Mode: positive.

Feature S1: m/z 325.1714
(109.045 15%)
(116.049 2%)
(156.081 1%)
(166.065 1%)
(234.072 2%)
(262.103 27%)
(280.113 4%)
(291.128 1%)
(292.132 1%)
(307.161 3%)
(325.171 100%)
[M+H]+, C20H21FN2O, CN(C)CCCC1(c2ccc(F)cc2)OCc2cc(C#N)ccc21, Citalopram [level 2]. Belongs to Benzenoids > Benzene and substituted derivatives. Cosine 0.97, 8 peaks. Eluted at 3.1 min.
Peaks: m/z 109.045 C7H6F+ fluorobenzyl; m/z 116.049 C8H6N+; m/z 262.103 C18H13FN+ (loss of C2H9NO); m/z 280.113 C18H15FNO+ (loss of C2H7N); m/z 307.161 C20H20FN2+ (loss of H2O); m/z 325.171 C20H22FN2O+ (precursor)

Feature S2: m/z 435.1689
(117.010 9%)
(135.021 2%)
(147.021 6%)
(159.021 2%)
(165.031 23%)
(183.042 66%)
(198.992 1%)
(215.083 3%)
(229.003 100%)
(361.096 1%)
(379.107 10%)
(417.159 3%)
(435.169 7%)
Likely formula C19H32O7P2 ([M+H]+, ion C19H33O7P2+). Class: Benzene and substituted derivatives. Estimated probability 0.94. Eluted at 4.8 min.
Possible structures for C19H32O7P2 [M+H]+ (probability): CC(C)(C)c1ccc(OP2OCC(CO)(COP(O)O)CO2)c(C(C)(C)C)c1 (in silico) 20%; other 80%
Peaks: m/z 147.021 C5H8O3P+; m/z 165.031 C5H10O4P+; m/z 229.003 C5H11O6P2+; m/z 379.107 C15H25O7P2+ (loss of C4H8); m/z 435.169 C19H33O7P2+ (precursor)

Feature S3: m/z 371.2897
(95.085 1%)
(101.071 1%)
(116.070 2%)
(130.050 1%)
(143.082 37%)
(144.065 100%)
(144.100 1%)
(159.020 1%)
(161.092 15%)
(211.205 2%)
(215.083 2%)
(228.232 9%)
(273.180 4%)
Likely formula C20H38N2O4 ([M+H]+, ion C20H39N2O4+). Class: Carboxylic acids and derivatives. Estimated probability 1.00. Eluted at 6.9 min.
Possible structures for C20H38N2O4 [M+H]+ (probability): CCCCCCCCCCCCCC(=O)NC(CCC(N)=O)C(=O)OC (in silico) 23%; other 77%
Peaks: m/z 143.082 C6H11N2O2+; m/z 144.065 C6H10NO3+; m/z 161.092 C6H13N2O3+; m/z 228.232 C14H30NO+; m/z 273.180 C13H25N2O4+ (loss of C7H14)

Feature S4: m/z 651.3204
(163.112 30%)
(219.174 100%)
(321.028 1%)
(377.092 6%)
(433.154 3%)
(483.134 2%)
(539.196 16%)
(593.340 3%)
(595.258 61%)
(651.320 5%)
Best formula C30H50O15 as [M+H]+; not identified further. Eluted at 7.3 min.
Peaks: m/z 163.112 C11H15O+; m/z 219.174 C15H23O+; m/z 377.092 C11H21O14+; m/z 539.196 C22H35O15+; m/z 595.258 C26H43O15+ (loss of C4H8); m/z 651.320 C30H51O15+ (precursor)

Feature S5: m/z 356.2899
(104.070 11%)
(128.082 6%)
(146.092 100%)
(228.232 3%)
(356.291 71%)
Likely formula C19H37N3O3 ([M+H]+, ion C19H38N3O3+). Estimated probability 0.98. Eluted at 8.3 min.
Possible structures for C19H37N3O3 [M+H]+ (probability): CCCCCCCCCCCCCC(=O)NC(=N)N(C)CC(=O)OC (in silico) 15%; other 85%
Peaks: m/z 104.070 C4H10NO2+; m/z 128.082 C5H10N3O+; m/z 146.092 C5H12N3O2+; m/z 356.291 C19H38N3O3+ (precursor)

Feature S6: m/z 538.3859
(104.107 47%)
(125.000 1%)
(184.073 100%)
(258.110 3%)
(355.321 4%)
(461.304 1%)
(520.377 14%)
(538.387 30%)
Lipid: LPC 19:0 (C27H56NO7P, [M+H]+). Eluted at 9.9 min.
Peaks: m/z 104.107 C5H14NO+; m/z 184.073 C5H15NO4P+; m/z 520.377 C27H55NO6P+ (loss of H2O); m/z 538.387 C27H57NO7P+ (precursor)

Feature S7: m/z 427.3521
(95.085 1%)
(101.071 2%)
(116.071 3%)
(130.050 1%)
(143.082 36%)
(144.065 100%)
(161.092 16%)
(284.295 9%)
Likely formula C24H46N2O4 ([M+H]+, ion C24H47N2O4+). Class: Carboxylic acids and derivatives. Estimated probability 1.00. Eluted at 10.0 min.
Possible structures for C24H46N2O4 [M+H]+ (probability): CCCCCCCCCCCCCCCCCC(=O)NC(CCC(N)=O)C(=O)OC (in silico) 23%; other 77%
Peaks: m/z 143.082 C6H11N2O2+; m/z 144.065 C6H10NO3+; m/z 161.092 C6H13N2O3+; m/z 284.295 C18H38NO+

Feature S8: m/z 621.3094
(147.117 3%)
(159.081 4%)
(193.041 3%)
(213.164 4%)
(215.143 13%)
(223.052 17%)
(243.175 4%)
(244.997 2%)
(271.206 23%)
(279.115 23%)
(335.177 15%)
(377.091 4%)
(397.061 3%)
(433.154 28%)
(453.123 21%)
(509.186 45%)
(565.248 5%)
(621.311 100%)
Likely formula C33H50O7P2 ([M+H]+, ion C33H51O7P2+). Estimated probability 0.96. Eluted at 12.1 min.
Possible structures for C33H50O7P2 [M+H]+ (probability): CC(C)(C)c1ccc(OP2OCC3(CO2)COP(=O)(Oc2ccc(C(C)(C)C)cc2C(C)(C)C)OC3)c(C(C)(C)C)c1 30%; CC(C)(C)c1ccc(OP2(=O)OCC3(CO2)COP(=O)(c2ccc(C(C)(C)C)cc2C(C)(C)C)OC3)c(C(C)(C)C)c1 (in silico) 4%; other 66%
Peaks: m/z 147.117 C11H15+; m/z 159.081 C11H11O+; m/z 213.164 C16H21+; m/z 215.143 C15H19O+; m/z 223.052 C11H12O3P+; m/z 243.175 C17H23O+; m/z 244.997 C5H11O7P2+; m/z 271.206 C19H27O+; m/z 279.115 C15H20O3P+; m/z 335.177 C19H28O3P+; m/z 377.091 C15H23O7P2+; m/z 397.061 C17H19O7P2+; m/z 433.154 C19H31O7P2+; m/z 453.123 C21H27O7P2+; m/z 509.186 C25H35O7P2+; m/z 565.248 C29H43O7P2+ (loss of C4H8); m/z 621.311 C33H51O7P2+ (precursor)

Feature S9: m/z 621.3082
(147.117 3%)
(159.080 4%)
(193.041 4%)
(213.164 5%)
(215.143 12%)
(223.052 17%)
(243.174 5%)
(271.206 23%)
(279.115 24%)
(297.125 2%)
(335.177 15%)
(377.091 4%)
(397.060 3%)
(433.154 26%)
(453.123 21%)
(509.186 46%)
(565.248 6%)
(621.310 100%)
Likely formula C33H50O7P2 ([M+H]+, ion C33H51O7P2+). Class: Benzene and substituted derivatives. Estimated probability 0.96. Eluted at 12.3 min.
Possible structures for C33H50O7P2 [M+H]+ (probability): CC(C)(C)c1ccc(OP2OCC3(CO2)COP(=O)(Oc2ccc(C(C)(C)C)cc2C(C)(C)C)OC3)c(C(C)(C)C)c1 30%; CC(C)(C)c1ccc(OP2(=O)OCC3(CO2)COP(=O)(c2ccc(C(C)(C)C)cc2C(C)(C)C)OC3)c(C(C)(C)C)c1 (in silico) 4%; other 66%
Peaks: m/z 147.117 C11H15+; m/z 159.080 C11H11O+; m/z 213.164 C16H21+; m/z 215.143 C15H19O+; m/z 223.052 C11H12O3P+; m/z 243.174 C17H23O+; m/z 271.206 C19H27O+; m/z 279.115 C15H20O3P+; m/z 297.125 C15H22O4P+; m/z 335.177 C19H28O3P+; m/z 377.091 C15H23O7P2+; m/z 397.060 C17H19O7P2+; m/z 433.154 C19H31O7P2+; m/z 453.123 C21H27O7P2+; m/z 509.186 C25H35O7P2+; m/z 565.248 C29H43O7P2+ (loss of C4H8); m/z 621.310 C33H51O7P2+ (precursor)

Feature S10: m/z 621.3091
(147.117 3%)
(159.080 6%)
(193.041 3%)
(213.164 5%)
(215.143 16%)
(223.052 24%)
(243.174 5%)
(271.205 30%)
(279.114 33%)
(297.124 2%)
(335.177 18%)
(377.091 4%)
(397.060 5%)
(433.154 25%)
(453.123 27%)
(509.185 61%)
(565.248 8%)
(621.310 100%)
Likely formula C33H50O7P2 ([M+H]+, ion C33H51O7P2+). Estimated probability 0.96. Eluted at 12.4 min.
Possible structures for C33H50O7P2 [M+H]+ (probability): CC(C)(C)c1ccc(OP2OCC3(CO2)COP(=O)(Oc2ccc(C(C)(C)C)cc2C(C)(C)C)OC3)c(C(C)(C)C)c1 30%; CC(C)(C)c1ccc(OP2(=O)OCC3(CO2)COP(=O)(c2ccc(C(C)(C)C)cc2C(C)(C)C)OC3)c(C(C)(C)C)c1 (in silico) 4%; other 66%
Peaks: m/z 147.117 C11H15+; m/z 159.080 C11H11O+; m/z 213.164 C16H21+; m/z 215.143 C15H19O+; m/z 223.052 C11H12O3P+; m/z 243.174 C17H23O+; m/z 271.205 C19H27O+; m/z 279.114 C15H20O3P+; m/z 297.124 C15H22O4P+; m/z 335.177 C19H28O3P+; m/z 377.091 C15H23O7P2+; m/z 397.060 C17H19O7P2+; m/z 433.154 C19H31O7P2+; m/z 453.123 C21H27O7P2+; m/z 509.185 C25H35O7P2+; m/z 565.248 C29H43O7P2+ (loss of C4H8); m/z 621.310 C33H51O7P2+ (precursor)

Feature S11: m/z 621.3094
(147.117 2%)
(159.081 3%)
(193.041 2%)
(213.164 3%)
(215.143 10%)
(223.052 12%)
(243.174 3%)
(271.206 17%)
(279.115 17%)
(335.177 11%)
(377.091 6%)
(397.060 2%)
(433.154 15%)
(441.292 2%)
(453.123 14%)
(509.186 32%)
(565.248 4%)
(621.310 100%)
Likely formula C33H50O7P2 ([M+H]+, ion C33H51O7P2+). Class: Benzene and substituted derivatives. Estimated probability 0.96. Eluted at 12.6 min.
Possible structures for C33H50O7P2 [M+H]+ (probability): CC(C)(C)c1ccc(OP2OCC3(CO2)COP(=O)(Oc2ccc(C(C)(C)C)cc2C(C)(C)C)OC3)c(C(C)(C)C)c1 30%; CC(C)(C)c1ccc(OP2(=O)OCC3(CO2)COP(=O)(c2ccc(C(C)(C)C)cc2C(C)(C)C)OC3)c(C(C)(C)C)c1 (in silico) 4%; other 66%
Peaks: m/z 147.117 C11H15+; m/z 159.081 C11H11O+; m/z 213.164 C16H21+; m/z 215.143 C15H19O+; m/z 223.052 C11H12O3P+; m/z 243.174 C17H23O+; m/z 271.206 C19H27O+; m/z 279.115 C15H20O3P+; m/z 335.177 C19H28O3P+; m/z 377.091 C15H23O7P2+; m/z 397.060 C17H19O7P2+; m/z 433.154 C19H31O7P2+; m/z 453.123 C21H27O7P2+; m/z 509.186 C25H35O7P2+; m/z 565.248 C29H43O7P2+ (loss of C4H8); m/z 621.310 C33H51O7P2+ (precursor)

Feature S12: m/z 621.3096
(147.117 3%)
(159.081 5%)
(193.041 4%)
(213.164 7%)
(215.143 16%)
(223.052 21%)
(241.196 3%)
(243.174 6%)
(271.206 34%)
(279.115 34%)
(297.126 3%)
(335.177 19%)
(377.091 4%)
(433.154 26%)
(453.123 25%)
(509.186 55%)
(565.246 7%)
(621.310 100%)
Likely formula C33H50O7P2 ([M+H]+, ion C33H51O7P2+). Estimated probability 0.96. Eluted at 12.7 min.
Possible structures for C33H50O7P2 [M+H]+ (probability): CC(C)(C)c1ccc(OP2OCC3(CO2)COP(=O)(Oc2ccc(C(C)(C)C)cc2C(C)(C)C)OC3)c(C(C)(C)C)c1 30%; CC(C)(C)c1ccc(OP2(=O)OCC3(CO2)COP(=O)(c2ccc(C(C)(C)C)cc2C(C)(C)C)OC3)c(C(C)(C)C)c1 (in silico) 4%; other 66%
Peaks: m/z 147.117 C11H15+; m/z 159.081 C11H11O+; m/z 213.164 C16H21+; m/z 215.143 C15H19O+; m/z 223.052 C11H12O3P+; m/z 241.196 C18H25+; m/z 243.174 C17H23O+; m/z 271.206 C19H27O+; m/z 279.115 C15H20O3P+; m/z 297.126 C15H22O4P+; m/z 335.177 C19H28O3P+; m/z 377.091 C15H23O7P2+; m/z 433.154 C19H31O7P2+; m/z 453.123 C21H27O7P2+; m/z 509.186 C25H35O7P2+; m/z 565.246 C29H43O7P2+ (loss of C4H8); m/z 621.310 C33H51O7P2+ (precursor)

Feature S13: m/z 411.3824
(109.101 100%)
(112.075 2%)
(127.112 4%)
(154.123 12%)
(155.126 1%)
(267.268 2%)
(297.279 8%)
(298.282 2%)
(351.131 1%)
Composition C26H51O3+; not identified further. Class: Fatty Acyls. Estimated probability 1.00. Eluted at 13.6 min.
Peaks: m/z 109.101 C8H13+; m/z 297.279 C19H37O2+

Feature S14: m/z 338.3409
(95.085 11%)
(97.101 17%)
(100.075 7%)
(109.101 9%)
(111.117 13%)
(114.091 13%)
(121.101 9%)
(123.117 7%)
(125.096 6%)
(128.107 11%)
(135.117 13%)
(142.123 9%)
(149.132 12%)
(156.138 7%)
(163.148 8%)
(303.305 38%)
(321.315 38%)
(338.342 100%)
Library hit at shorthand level: FA 22:1 amide | C22H43NO | [M+H]+. The chain is known only by its carbons and double bonds. (fatty acid amide). Eluted at 13.9 min.
Peaks: m/z 97.101 C7H13+; m/z 109.101 C8H13+; m/z 111.117 C8H15+; m/z 114.091 C6H12NO+; m/z 121.101 C9H13+; m/z 123.117 C9H15+; m/z 128.107 C7H14NO+; m/z 135.117 C10H15+; m/z 142.123 C8H16NO+; m/z 149.132 C11H17+; m/z 156.138 C9H18NO+; m/z 163.148 C12H19+; m/z 303.305 C22H39+ (loss of H2O + NH3); m/z 321.315 C22H41O+ (loss of NH3); m/z 338.342 C22H44NO+ (precursor)

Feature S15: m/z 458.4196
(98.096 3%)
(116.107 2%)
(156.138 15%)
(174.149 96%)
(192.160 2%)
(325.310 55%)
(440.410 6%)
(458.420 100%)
Likely formula C27H55NO4 ([M+H]+, ion C27H56NO4+). Class: Fatty Acyls. Estimated probability 0.94. Eluted at 14.6 min.
Possible structures for C27H55NO4 [M+H]+ (probability): CCCCCCCCCCCCCCCCCC(=O)OC(C)CN(CC(C)O)CC(C)O (in silico) 10%; other 90%
Peaks: m/z 156.138 C9H18NO+; m/z 174.149 C9H20NO2+; m/z 325.310 C21H41O2+; m/z 440.410 C27H54NO3+ (loss of H2O); m/z 458.420 C27H56NO4+ (precursor)

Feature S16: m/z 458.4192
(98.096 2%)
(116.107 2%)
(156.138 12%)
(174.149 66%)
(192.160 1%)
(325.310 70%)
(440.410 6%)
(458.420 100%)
Likely formula C27H55NO4 ([M+H]+, ion C27H56NO4+). Class: Fatty Acyls. Estimated probability 0.94. Eluted at 14.9 min.
Possible structures for C27H55NO4 [M+H]+ (probability): CCCCCCCCCCCCCCCCCC(=O)OC(C)CN(CC(C)O)CC(C)O (in silico) 10%; other 90%
Peaks: m/z 156.138 C9H18NO+; m/z 174.149 C9H20NO2+; m/z 325.310 C21H41O2+; m/z 440.410 C27H54NO3+ (loss of H2O); m/z 458.420 C27H56NO4+ (precursor)

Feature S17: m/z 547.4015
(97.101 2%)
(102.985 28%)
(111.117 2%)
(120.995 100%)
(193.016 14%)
Tentative composition C30H59O6S+. Estimated probability 0.88. Eluted at 16.9 min.
Peaks: m/z 102.985 C3H3O2S+; m/z 120.995 C3H5O3S+; m/z 193.016 C6H9O5S+

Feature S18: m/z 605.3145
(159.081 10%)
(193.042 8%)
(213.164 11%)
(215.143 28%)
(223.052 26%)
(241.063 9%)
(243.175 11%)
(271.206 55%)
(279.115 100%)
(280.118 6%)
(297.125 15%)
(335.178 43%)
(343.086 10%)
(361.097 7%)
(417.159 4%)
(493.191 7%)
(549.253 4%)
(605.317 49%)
[M+H]+ of Bis (2,4-di-tert-butylphenyl) pentaerythritol diphosphite (C33H50O6P2); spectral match. CC(C)(C)c1ccc(OP2OCC3(CO2)COP(Oc2ccc(C(C)(C)C)cc2C(C)(C)C)OC3)c(C(C)(C)C)c1. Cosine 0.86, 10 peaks. Eluted at 20.2 min.
Peaks: m/z 159.081 C11H11O+; m/z 213.164 C16H21+; m/z 215.143 C15H19O+; m/z 223.052 C11H12O3P+; m/z 243.175 C17H23O+; m/z 271.206 C19H27O+; m/z 279.115 C15H20O3P+; m/z 335.178 C19H28O3P+; m/z 605.317 C33H51O6P2+ (precursor)

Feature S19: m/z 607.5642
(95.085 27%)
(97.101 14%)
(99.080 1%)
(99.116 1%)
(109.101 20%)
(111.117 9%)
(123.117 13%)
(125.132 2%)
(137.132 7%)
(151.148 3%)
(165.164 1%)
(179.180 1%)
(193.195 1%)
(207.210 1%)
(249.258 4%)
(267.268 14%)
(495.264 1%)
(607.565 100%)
Composition C39H75O4+; not identified further. Class: Glycerolipids. Estimated probability 1.00. Eluted at 25.1 min.
Peaks: m/z 95.085 C7H11+; m/z 97.101 C7H13+; m/z 109.101 C8H13+; m/z 111.117 C8H15+; m/z 123.117 C9H15+; m/z 125.132 C9H17+; m/z 137.132 C10H17+; m/z 151.148 C11H19+; m/z 165.164 C12H21+; m/z 193.195 C14H25+; m/z 249.258 C18H33+; m/z 267.268 C18H35O+; m/z 607.565 C39H75O4+ (precursor)

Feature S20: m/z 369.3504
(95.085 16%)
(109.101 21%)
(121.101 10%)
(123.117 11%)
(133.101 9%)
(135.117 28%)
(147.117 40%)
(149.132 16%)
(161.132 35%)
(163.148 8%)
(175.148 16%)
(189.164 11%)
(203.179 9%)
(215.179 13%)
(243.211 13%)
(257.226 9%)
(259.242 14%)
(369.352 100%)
Composition C27H45+; not identified further. Class: Steroids and steroid derivatives. Estimated probability 1.00. Eluted at 27.6 min.
Peaks: m/z 95.085 C7H11+; m/z 109.101 C8H13+; m/z 121.101 C9H13+; m/z 123.117 C9H15+; m/z 133.101 C10H13+; m/z 135.117 C10H15+; m/z 147.117 C11H15+; m/z 149.132 C11H17+; m/z 161.132 C12H17+; m/z 163.148 C12H19+; m/z 175.148 C13H19+; m/z 189.164 C14H21+; m/z 203.179 C15H23+; m/z 215.179 C16H23+; m/z 243.211 C18H27+; m/z 257.226 C19H29+; m/z 259.242 C19H31+; m/z 369.352 C27H45+ (precursor)

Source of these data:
Acquired on: LTQ Velos ETD
Method: LC-MS/MS lipidomics, positive mode
Run type: pooled QC
Title: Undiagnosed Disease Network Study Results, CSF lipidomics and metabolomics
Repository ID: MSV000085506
